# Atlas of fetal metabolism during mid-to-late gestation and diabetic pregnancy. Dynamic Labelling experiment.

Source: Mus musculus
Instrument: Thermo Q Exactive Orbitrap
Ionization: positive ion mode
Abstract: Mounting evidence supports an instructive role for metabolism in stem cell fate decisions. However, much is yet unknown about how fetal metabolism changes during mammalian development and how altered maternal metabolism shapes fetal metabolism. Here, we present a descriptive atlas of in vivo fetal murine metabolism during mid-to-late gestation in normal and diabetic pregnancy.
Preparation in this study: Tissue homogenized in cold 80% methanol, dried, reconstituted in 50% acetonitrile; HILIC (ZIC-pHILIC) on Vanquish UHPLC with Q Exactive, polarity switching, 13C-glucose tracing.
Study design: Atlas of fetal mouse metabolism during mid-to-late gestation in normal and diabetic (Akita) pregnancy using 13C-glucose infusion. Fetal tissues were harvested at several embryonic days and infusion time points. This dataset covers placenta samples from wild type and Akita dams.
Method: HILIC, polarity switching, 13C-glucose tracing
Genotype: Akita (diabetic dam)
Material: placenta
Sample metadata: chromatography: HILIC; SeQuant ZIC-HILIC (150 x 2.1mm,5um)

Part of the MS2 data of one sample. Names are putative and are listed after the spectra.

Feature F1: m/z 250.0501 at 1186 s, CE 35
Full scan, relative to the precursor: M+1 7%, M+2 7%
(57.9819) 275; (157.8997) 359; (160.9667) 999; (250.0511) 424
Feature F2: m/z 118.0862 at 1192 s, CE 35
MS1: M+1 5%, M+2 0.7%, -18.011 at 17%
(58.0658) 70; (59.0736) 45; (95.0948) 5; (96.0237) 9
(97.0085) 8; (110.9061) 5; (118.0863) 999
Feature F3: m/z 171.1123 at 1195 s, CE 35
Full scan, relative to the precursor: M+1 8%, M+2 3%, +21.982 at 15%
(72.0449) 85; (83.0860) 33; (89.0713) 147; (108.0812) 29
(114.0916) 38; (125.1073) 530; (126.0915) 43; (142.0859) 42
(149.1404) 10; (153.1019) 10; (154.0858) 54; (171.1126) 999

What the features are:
F1 (250.0501): Composition C7H17KNO4S+; not identified further. This ion alone may not settle the call.
F2 (118.0862): Composition C5H12NO2+; not identified further.
F3 (171.1123): Composition C8H15N2O2+; not identified further.
